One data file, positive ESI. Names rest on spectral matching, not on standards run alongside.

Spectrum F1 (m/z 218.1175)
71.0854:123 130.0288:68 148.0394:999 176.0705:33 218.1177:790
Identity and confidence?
Ion formula C13H16NO2+; adduct and structure open. (p = 1.00). tR 9.3 min.

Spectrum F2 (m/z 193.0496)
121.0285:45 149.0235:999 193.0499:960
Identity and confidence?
Ion formula C10H9O4+; adduct and structure open. (p = 0.98). tR 9.5 min.

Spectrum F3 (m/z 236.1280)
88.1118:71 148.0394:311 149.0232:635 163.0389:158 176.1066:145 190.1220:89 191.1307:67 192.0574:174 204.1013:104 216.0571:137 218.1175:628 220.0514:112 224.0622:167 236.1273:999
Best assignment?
C13H18NO3+; most likely C13H17NO3 as [M+H]+. No structure assigned. (p = 0.94). tR 9.2 min.
Possible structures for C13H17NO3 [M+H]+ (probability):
0.19 2-(2-methylbutylcarbamoyl)benzoic acid, CCC(C)CNC(=O)c1ccccc1C(=O)O
0.05 2-(3-methylbutylcarbamoyl)benzoic acid, CC(C)CCNC(=O)c1ccccc1C(=O)O
0.76 other

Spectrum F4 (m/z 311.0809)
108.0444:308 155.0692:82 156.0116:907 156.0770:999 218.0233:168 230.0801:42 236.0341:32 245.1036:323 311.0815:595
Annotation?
Fragments: 156.0770 C6H10N3O2+, 156.0116 C6H6NO2S+. Putatively Sulfadimethoxine (C12H14N4O4S, [M+H]+): c1cc(S(=O)(=O)Nc2cc(OC)nc(OC)n2)ccc1N. tR 9.1 min.

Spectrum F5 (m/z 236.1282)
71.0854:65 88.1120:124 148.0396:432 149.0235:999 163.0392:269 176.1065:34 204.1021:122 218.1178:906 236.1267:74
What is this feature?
Assigned ions: 218.1178 C13H16NO2+, 149.0235 C8H5O3+, 148.0396 C8H6NO2+. C13H18NO3+; most likely C13H17NO3 as [M+H]+. No structure assigned. (p = 1.00). tR 9.4 min.
Possible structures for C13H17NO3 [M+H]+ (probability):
0.20 2-(2-methylbutylcarbamoyl)benzoic acid, CCC(C)CNC(=O)c1ccccc1C(=O)O
0.05 2-(3-methylbutylcarbamoyl)benzoic acid, CC(C)CCNC(=O)c1ccccc1C(=O)O
0.75 other

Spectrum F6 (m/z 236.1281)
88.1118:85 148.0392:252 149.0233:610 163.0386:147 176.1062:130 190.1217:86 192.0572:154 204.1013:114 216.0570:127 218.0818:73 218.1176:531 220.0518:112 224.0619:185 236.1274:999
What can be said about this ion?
Assigned ions: 218.1176 C13H16NO2+, 163.0386 C9H7O3+, 149.0233 C8H5O3+, 148.0392 C8H6NO2+. C13H18NO3+; most likely C13H17NO3 as [M+H]+. No structure assigned. (p = 0.94). tR 9.2 min.
Possible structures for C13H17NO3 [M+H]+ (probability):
0.19 2-(2-methylbutylcarbamoyl)benzoic acid, CCC(C)CNC(=O)c1ccccc1C(=O)O
0.05 2-(3-methylbutylcarbamoyl)benzoic acid, CC(C)CCNC(=O)c1ccccc1C(=O)O
0.76 other

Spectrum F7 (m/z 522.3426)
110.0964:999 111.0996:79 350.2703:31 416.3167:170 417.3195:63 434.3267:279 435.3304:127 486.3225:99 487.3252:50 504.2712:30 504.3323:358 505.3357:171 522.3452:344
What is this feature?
Peaks explained: 504.3323 C29H46NO6+, 110.0964 C7H12N+. Tentative composition C29H48NO7+. (p = 0.70). tR 9.6 min.

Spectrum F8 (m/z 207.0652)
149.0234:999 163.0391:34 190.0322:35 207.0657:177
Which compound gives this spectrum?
Ion formula C11H11O4+; adduct and structure open. Likely class: Benzene and substituted derivatives. (p = 0.99). tR 9.1 min.

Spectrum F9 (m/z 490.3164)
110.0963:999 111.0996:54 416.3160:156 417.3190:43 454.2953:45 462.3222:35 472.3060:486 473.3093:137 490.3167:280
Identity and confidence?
Ion formula C28H44NO6+; adduct and structure open. (p = 1.00). tR 9.6 min.

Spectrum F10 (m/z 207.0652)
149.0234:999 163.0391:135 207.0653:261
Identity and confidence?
Main product ions: 163.0391 C9H7O3+, 149.0234 C8H5O3+. Ion formula C11H11O4+; adduct and structure open. (p = 0.99). tR 9.3 min.

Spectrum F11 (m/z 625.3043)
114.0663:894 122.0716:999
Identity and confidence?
C26H50NaO15+; most likely C26H50O15 as [M+Na]+. No structure assigned. Likely class: Carboxylic acids and derivatives. Another ion of the same compound would help confirm this. (p = 0.92). tR 9.4 min.

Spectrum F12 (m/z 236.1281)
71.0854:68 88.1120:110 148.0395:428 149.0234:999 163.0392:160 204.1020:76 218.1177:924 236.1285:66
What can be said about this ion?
Fragments: 218.1177 C13H16NO2+, 149.0234 C8H5O3+. C13H18NO3+; most likely C13H17NO3 as [M+H]+. No structure assigned. (p = 1.00). tR 9.3 min.
Possible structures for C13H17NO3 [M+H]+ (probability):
0.20 2-(2-methylbutylcarbamoyl)benzoic acid, CCC(C)CNC(=O)c1ccccc1C(=O)O
0.05 2-(3-methylbutylcarbamoyl)benzoic acid, CC(C)CCNC(=O)c1ccccc1C(=O)O
0.75 other

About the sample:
Source given for the study: environmental samples
MS platform: Q Exactive
Preparation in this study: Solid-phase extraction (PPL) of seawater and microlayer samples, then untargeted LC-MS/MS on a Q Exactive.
Sample: material: total organic matter; setting: seaspray mesocosm; extract: solid-phase extraction (PPL)
Dataset: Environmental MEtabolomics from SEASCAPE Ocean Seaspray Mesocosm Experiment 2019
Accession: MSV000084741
